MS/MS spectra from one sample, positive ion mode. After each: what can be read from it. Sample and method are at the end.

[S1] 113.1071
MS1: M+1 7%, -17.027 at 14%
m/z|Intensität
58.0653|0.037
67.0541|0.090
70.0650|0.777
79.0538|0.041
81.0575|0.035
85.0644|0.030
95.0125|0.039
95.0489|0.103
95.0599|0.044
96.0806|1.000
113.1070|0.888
Composition C6H13N2+; not identified further. Observed at 493 s. Collision energy 40.
Fragment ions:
  m/z 67.0541 C5H7+ (CH6N2 lost)
  m/z 70.0650 C4H8N+ (C2H5N lost)
  m/z 96.0806 C6H10N+ (NH3 lost)
  m/z 113.1070 C6H13N2+ precursor

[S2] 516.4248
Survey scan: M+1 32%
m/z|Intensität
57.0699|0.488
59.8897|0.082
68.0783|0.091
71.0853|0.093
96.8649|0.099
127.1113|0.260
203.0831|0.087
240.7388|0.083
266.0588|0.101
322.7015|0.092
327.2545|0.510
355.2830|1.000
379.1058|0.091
Likely formula C29H54O6 ([M+NH4]+, ion C29H58NO6+). Observed at 493 s. Collision energy 40.
Fragment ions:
  m/z 57.0699 C4H9+
  m/z 71.0853 C5H11+
  m/z 127.1113 C8H15O+
  m/z 355.2830 C21H39O4+

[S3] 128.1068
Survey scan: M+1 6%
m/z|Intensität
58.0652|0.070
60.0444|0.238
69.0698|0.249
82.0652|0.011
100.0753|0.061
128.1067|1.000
Composition C7H14NO+; not identified further. Observed at 494 s. Collision energy 40.
Fragment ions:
  m/z 58.0652 C3H8N+ (C4H6O lost)
  m/z 60.0444 C2H6NO+ (C5H8 lost)
  m/z 69.0698 C5H9+ (C2H5NO lost)
  m/z 82.0652 C5H8N+ (C2H6O lost)
  m/z 100.0753 C5H10NO+ (C2H4 lost)
  m/z 128.1067 C7H14NO+ precursor

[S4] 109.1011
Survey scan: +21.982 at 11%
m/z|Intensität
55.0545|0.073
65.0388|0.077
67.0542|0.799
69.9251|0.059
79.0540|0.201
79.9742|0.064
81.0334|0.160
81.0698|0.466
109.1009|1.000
Composition C8H13+; not identified further. Observed at 495 s. Collision energy 40.
Fragment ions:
  m/z 55.0545 C4H7+ (C4H6 lost)
  m/z 65.0388 C5H5+ (C3H8 lost)
  m/z 67.0542 C5H7+ (C3H6 lost)
  m/z 79.0540 C6H7+ (C2H6 lost)
  m/z 81.0698 C6H9+ (C2H4 lost)
  m/z 109.1009 C8H13+ precursor

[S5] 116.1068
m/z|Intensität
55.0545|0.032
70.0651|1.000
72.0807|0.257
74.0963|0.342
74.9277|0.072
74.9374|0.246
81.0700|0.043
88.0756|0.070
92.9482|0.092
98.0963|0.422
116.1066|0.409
Composition C6H14NO+; not identified further. Observed at 495 s. Collision energy 40.
Fragment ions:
  m/z 70.0651 C4H8N+ (C2H6O lost)
  m/z 72.0807 C4H10N+ (C2H4O lost)
  m/z 74.0963 C4H12N+ (C2H2O lost)
  m/z 81.0700 C6H9+ (H2O + NH3 lost)
  m/z 88.0756 C4H10NO+ (C2H4 lost)
  m/z 98.0963 C6H12N+ (H2O lost)
  m/z 116.1066 C6H14NO+ precursor

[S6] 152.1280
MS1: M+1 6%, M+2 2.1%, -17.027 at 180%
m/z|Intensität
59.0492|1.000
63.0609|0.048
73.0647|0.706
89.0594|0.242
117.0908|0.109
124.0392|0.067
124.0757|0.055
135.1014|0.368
Likely formula C6H14O3 ([M+NH4]+, ion C6H18NO3+). Class: Organooxygen compounds. Observed at 495 s. Collision energy 40.
Fragment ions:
  m/z 59.0492 C3H7O+ (C3H11NO2 lost)
  m/z 73.0647 C4H9O+ (C2H9NO2 lost)
  m/z 89.0594 C4H9O2+ (C2H9NO lost)
  m/z 117.0908 C6H13O2+ (H2O + NH3 lost)
  m/z 135.1014 C6H15O3+ (NH3 lost)

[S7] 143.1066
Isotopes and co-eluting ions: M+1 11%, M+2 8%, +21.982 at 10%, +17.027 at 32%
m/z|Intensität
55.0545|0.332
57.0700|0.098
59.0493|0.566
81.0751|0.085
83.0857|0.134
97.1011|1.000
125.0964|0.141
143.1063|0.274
Likely formula C8H14O2 ([M+H]+, ion C8H15O2+). Observed at 495 s. Collision energy 40.
Fragment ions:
  m/z 55.0545 C4H7+ (C4H8O2 lost)
  m/z 57.0700 C4H9+ (C4H6O2 lost)
  m/z 59.0493 C3H7O+ (C5H8O lost)
  m/z 83.0857 C6H11+ (C2H4O2 lost)
  m/z 97.1011 C7H13+ (CH2O2 lost)
  m/z 125.0964 C8H13O+ (H2O lost)
  m/z 143.1063 C8H15O2+ precursor

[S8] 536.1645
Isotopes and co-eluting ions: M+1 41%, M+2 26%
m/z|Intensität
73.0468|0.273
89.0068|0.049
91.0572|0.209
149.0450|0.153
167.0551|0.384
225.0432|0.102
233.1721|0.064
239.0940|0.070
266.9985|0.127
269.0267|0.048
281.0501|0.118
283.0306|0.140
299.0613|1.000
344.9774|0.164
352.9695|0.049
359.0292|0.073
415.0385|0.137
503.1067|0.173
Not annotated. Observed at 495 s. Collision energy 40.

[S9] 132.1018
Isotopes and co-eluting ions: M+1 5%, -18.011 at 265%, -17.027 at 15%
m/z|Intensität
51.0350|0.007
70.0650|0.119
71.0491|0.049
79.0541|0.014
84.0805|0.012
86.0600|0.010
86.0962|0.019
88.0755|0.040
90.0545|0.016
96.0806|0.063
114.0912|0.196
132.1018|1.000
Level 3: C6H13NO2 | [M+H]+ | 4-(2-Hydroxyethyl)morpholine or isomer | OCCN1CCOCC1. Observed at 496 s. Collision energy 40.
Fragment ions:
  m/z 70.0650 C4H8N+ (C2H6O2 lost)
  m/z 84.0805 C5H10N+ (CH4O2 lost)
  m/z 86.0962 C5H12N+ (CH2O2 lost)
  m/z 88.0755 C4H10NO+ (C2H4O lost)
  m/z 114.0912 C6H12NO+ (H2O lost)
  m/z 132.1018 C6H14NO2+ precursor

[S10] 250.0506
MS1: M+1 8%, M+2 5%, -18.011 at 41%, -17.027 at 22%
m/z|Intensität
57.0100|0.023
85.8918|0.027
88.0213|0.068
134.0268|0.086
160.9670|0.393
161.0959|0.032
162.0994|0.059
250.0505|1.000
Composition C7H17KNO4S+; not identified further. This ion alone may not settle the call. Observed at 496 s. Collision energy 40.
Fragment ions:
  m/z 88.0213 C3H6NS+
  m/z 134.0268 C4H8NO2S+
  m/z 160.9670 C3H6KO3S+ (C4H11NO lost)
  m/z 250.0505 C7H17KNO4S+ precursor

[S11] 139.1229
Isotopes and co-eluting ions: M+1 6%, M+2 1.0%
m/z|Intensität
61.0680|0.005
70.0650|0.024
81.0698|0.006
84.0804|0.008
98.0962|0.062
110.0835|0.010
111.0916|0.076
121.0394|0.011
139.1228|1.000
Composition C8H15N2+; not identified further. Observed at 497 s. Collision energy 40.
Fragment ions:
  m/z 70.0650 C4H8N+ (C4H7N lost)
  m/z 81.0698 C6H9+ (C2H6N2 lost)
  m/z 84.0804 C5H10N+ (C3H5N lost)
  m/z 98.0962 C6H12N+ (C2H3N lost)
  m/z 111.0916 C6H11N2+ (C2H4 lost)
  m/z 139.1228 C8H15N2+ precursor

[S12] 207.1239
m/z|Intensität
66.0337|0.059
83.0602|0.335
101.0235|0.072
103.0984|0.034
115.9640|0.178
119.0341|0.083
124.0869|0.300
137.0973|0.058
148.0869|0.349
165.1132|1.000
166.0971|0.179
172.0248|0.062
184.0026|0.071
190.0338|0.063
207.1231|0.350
Composition C10H15N4O+; not identified further. Observed at 497 s. Collision energy 40.
Fragment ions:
  m/z 66.0337 C4H4N+
  m/z 83.0602 C4H7N2+
  m/z 124.0869 C6H10N3+ (C4H5NO lost)
  m/z 148.0869 C8H10N3+ (C2H5NO lost)
  m/z 165.1132 C8H13N4+ (C2H2O lost)
  m/z 166.0971 C8H12N3O+ (C2H3N lost)
  m/z 207.1231 C10H15N4O+ precursor

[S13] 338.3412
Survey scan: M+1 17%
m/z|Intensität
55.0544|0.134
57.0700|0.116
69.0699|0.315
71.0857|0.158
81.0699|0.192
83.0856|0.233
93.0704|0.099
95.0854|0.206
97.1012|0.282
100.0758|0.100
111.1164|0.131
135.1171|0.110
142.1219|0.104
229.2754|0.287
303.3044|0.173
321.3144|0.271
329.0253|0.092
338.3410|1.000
Composition C22H44NO+; not identified further. Observed at 498 s. Collision energy 40.
Fragment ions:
  m/z 55.0544 C4H7+
  m/z 57.0700 C4H9+
  m/z 69.0699 C5H9+
  m/z 71.0857 C5H11+
  m/z 81.0699 C6H9+
  m/z 83.0856 C6H11+
  m/z 93.0704 C7H9+
  m/z 95.0854 C7H11+
  m/z 97.1012 C7H13+
  m/z 100.0758 C5H10NO+
  m/z 111.1164 C8H15+
  m/z 135.1171 C10H15+
  m/z 142.1219 C8H16NO+
  m/z 303.3044 C22H39+ (H2O + NH3 lost)
  m/z 321.3144 C22H41O+ (NH3 lost)
  m/z 338.3410 C22H44NO+ precursor

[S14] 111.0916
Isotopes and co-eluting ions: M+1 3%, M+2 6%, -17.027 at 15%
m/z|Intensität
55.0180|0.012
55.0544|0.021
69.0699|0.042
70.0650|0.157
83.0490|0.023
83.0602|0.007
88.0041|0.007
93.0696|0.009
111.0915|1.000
Composition C6H11N2+; not identified further. Observed at 499 s. Collision energy 40.
Fragment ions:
  m/z 55.0544 C4H7+ (C2H4N2 lost)
  m/z 69.0699 C5H9+ (CH2N2 lost)
  m/z 70.0650 C4H8N+ (C2H3N lost)
  m/z 83.0602 C4H7N2+ (C2H4 lost)
  m/z 111.0915 C6H11N2+ precursor

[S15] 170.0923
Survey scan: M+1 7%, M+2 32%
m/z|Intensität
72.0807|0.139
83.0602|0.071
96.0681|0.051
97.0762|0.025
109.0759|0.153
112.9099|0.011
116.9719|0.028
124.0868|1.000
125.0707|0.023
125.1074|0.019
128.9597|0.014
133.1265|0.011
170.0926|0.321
Composition C7H12N3O2+; not identified further. Class: Carboxylic acids and derivatives. Observed at 499 s. Collision energy 40.
Fragment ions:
  m/z 72.0807 C4H10N+ (C3H2N2O2 lost)
  m/z 83.0602 C4H7N2+ (C3H5NO2 lost)
  m/z 109.0759 C6H9N2+ (CH3NO2 lost)
  m/z 124.0868 C6H10N3+ (CH2O2 lost)
  m/z 170.0926 C7H12N3O2+ precursor

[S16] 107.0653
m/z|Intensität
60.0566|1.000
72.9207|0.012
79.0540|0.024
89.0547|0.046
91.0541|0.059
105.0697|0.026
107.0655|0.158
Unassigned. Observed at 499 s. Collision energy 40.

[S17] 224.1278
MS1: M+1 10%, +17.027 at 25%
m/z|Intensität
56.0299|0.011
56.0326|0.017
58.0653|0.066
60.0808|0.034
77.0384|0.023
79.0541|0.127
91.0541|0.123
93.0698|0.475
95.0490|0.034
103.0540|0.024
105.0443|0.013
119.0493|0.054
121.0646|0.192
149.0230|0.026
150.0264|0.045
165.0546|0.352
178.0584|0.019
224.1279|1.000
Composition C12H18NO3+; not identified further. Observed at 500 s. Collision energy 40.
Fragment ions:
  m/z 58.0653 C3H8N+
  m/z 60.0808 C3H10N+
  m/z 77.0384 C6H5+
  m/z 79.0541 C6H7+
  m/z 91.0541 C7H7+
  m/z 93.0698 C7H9+
  m/z 95.0490 C6H7O+
  m/z 103.0540 C8H7+
  m/z 119.0493 C8H7O+
  m/z 121.0646 C8H9O+
  m/z 165.0546 C9H9O3+ (C3H9N lost)
  m/z 224.1279 C12H18NO3+ precursor
Chance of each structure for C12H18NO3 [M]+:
  tyrosine betaine, C[N+](C)(C)C(Cc1ccc(O)cc1)C(=O)O: 0.10
  C[N+](C)(C)CC(OC(=O)O)c1ccccc1 (in silico): 0.05
  something else: 0.85

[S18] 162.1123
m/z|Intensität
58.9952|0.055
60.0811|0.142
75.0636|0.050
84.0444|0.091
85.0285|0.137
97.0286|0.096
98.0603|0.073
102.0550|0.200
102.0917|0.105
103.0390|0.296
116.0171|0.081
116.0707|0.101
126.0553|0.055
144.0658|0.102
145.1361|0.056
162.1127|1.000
Composition C7H16NO3+; not identified further. Observed at 500 s. Collision energy 40.
Fragment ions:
  m/z 60.0811 C3H10N+
  m/z 84.0444 C4H6NO+ (C3H10O2 lost)
  m/z 85.0285 C4H5O2+ (C3H11NO lost)
  m/z 98.0603 C5H8NO+ (C2H8O2 lost)
  m/z 102.0550 C4H8NO2+ (C3H8O lost)
  m/z 102.0917 C5H12NO+ (C2H4O2 lost)
  m/z 103.0390 C4H7O3+ (C3H9N lost)
  m/z 116.0707 C5H10NO2+ (C2H6O lost)
  m/z 162.1127 C7H16NO3+ precursor

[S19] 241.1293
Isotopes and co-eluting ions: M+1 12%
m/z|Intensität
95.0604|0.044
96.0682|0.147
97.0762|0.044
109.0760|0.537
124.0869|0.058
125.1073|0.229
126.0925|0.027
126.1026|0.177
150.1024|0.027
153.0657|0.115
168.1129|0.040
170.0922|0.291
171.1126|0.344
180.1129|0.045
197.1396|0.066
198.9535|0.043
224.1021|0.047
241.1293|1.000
Formula C10H16N4O3, ion [M+H]+. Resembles Anserine (C(O)(CCN)=NC(Cc1cncn1C)C(=O)O) but not peak for peak; possibly an isomer. Compound class: Peptidomimetics. Observed at 501 s. Collision energy 40.
Fragment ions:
  m/z 95.0604 C5H7N2+
  m/z 97.0762 C5H9N2+
  m/z 109.0760 C6H9N2+
  m/z 124.0869 C6H10N3+
  m/z 126.1026 C6H12N3+
  m/z 150.1024 C8H12N3+ (C2H5NO3 lost)
  m/z 153.0657 C7H9N2O2+ (C3H8N2O lost)
  m/z 168.1129 C8H14N3O+ (C2H3NO2 lost)
  m/z 170.0922 C7H12N3O2+ (C3H5NO lost)
  m/z 180.1129 C9H14N3O+ (CH3NO2 lost)
  m/z 197.1396 C9H17N4O+ (CO2 lost)
  m/z 224.1021 C10H14N3O3+ (NH3 lost)
  m/z 241.1293 C10H17N4O3+ precursor

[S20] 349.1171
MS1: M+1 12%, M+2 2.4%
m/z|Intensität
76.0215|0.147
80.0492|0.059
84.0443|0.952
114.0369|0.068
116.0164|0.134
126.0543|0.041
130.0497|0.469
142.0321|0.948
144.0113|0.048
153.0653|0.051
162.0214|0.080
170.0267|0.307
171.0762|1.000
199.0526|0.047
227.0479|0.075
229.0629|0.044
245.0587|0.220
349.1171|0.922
Likely formula C12H20N4O6S ([M+H]+, ion C12H21N4O6S+). Class: Carboxylic acids and derivatives. Observed at 501 s. Collision energy 40.
Fragment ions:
  m/z 76.0215 C2H6NS+
  m/z 80.0492 C5H6N+
  m/z 84.0443 C4H6NO+
  m/z 114.0369 C5H8NS+
  m/z 116.0164 C4H6NOS+
  m/z 126.0543 C6H8NO2+
  m/z 130.0497 C5H8NO3+
  m/z 142.0321 C6H8NOS+
  m/z 144.0113 C5H6NO2S+
  m/z 153.0653 C7H9N2O2+
  m/z 162.0214 C5H8NO3S+
  m/z 170.0267 C7H8NO2S+
  m/z 171.0762 C7H11N2O3+
  m/z 199.0526 C8H11N2O2S+
  m/z 227.0479 C9H11N2O3S+
  m/z 229.0629 C9H13N2O3S+
  m/z 245.0587 C9H13N2O4S+
  m/z 349.1171 C12H21N4O6S+ precursor

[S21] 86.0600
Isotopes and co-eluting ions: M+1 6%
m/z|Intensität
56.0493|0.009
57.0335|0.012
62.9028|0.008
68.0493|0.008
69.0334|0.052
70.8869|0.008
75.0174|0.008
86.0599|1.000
Composition C4H8NO+; not identified further. Observed at 501 s. Collision energy 40.
Fragment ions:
  m/z 56.0493 C3H6N+ (CH2O lost)
  m/z 57.0335 C3H5O+ (CH3N lost)
  m/z 68.0493 C4H6N+ (H2O lost)
  m/z 69.0334 C4H5O+ (NH3 lost)
  m/z 86.0599 C4H8NO+ precursor

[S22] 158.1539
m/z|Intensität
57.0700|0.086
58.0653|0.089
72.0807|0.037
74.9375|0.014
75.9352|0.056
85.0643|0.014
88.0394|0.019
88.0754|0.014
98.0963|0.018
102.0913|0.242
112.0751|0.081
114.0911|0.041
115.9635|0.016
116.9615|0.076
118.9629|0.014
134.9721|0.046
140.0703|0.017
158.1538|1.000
Composition C9H20NO+; not identified further. Observed at 501 s. Collision energy 40.
Fragment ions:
  m/z 57.0700 C4H9+
  m/z 58.0653 C3H8N+
  m/z 72.0807 C4H10N+ (C5H10O lost)
  m/z 85.0643 C5H9O+ (C4H11N lost)
  m/z 88.0754 C4H10NO+ (C5H10 lost)
  m/z 98.0963 C6H12N+ (C3H8O lost)
  m/z 102.0913 C5H12NO+ (C4H8 lost)
  m/z 114.0911 C6H12NO+ (C3H8 lost)
  m/z 158.1538 C9H20NO+ precursor

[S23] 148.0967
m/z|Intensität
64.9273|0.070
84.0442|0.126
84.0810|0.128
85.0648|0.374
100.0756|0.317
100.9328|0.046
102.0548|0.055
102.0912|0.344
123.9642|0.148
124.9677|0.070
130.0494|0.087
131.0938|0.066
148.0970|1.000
Composition C6H14NO3+; not identified further. Class: Carboxylic acids and derivatives. Observed at 502 s. Collision energy 40.
Fragment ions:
  m/z 84.0442 C4H6NO+ (C2H8O2 lost)
  m/z 84.0810 C5H10N+ (CH2O2 + H2O lost)
  m/z 85.0648 C5H9O+ (CH5NO2 lost)
  m/z 100.0756 C5H10NO+ (CH4O2 lost)
  m/z 102.0548 C4H8NO2+ (C2H6O lost)
  m/z 102.0912 C5H12NO+ (CH2O2 lost)
  m/z 148.0970 C6H14NO3+ precursor

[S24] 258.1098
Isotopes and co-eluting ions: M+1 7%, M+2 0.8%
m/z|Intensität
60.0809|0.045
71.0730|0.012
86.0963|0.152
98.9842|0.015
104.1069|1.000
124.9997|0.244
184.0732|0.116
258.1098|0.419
No annotation. Observed at 503 s. Collision energy 40.

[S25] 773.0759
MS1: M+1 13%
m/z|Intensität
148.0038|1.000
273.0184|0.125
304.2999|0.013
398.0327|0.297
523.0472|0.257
Not annotated. Observed at 504 s. Collision energy 40.

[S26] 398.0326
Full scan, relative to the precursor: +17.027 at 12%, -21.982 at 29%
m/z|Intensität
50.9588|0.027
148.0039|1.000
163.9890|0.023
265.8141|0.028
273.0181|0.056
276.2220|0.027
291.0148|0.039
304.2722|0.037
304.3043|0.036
Unassigned. Observed at 504 s. Collision energy 40.

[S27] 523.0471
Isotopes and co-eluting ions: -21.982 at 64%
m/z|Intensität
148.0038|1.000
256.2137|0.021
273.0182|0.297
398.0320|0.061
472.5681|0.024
Not annotated. Observed at 504 s. Collision energy 40.

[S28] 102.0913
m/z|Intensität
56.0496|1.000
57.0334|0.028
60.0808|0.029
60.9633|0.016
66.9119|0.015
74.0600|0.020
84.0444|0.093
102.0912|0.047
Composition C5H12NO+; not identified further. Observed at 504 s. Collision energy 40.
Fragment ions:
  m/z 56.0496 C3H6N+ (C2H6O lost)
  m/z 102.0912 C5H12NO+ precursor

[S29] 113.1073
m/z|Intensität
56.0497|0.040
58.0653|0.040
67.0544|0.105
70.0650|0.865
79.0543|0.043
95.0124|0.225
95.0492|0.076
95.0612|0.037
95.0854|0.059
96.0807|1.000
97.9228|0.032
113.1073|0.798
Likely formula C6H12N2 ([M+H]+, ion C6H13N2+). Observed at 504 s. Collision energy 40.
Fragment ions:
  m/z 56.0497 C3H6N+ (C3H7N lost)
  m/z 58.0653 C3H8N+ (C3H5N lost)
  m/z 67.0544 C5H7+ (CH6N2 lost)
  m/z 70.0650 C4H8N+ (C2H5N lost)
  m/z 96.0807 C6H10N+ (NH3 lost)
  m/z 113.1073 C6H13N2+ precursor

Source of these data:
Instrument: Thermo Q Exactive HF-X Orbitrap
This injection: run type: pooled QC; method: data-dependent MS/MS, positive mode; material: Brain; chromatography: HILIC; SeQuant ZIC- pHILIC (150 x 2.1mm,5um)
Study: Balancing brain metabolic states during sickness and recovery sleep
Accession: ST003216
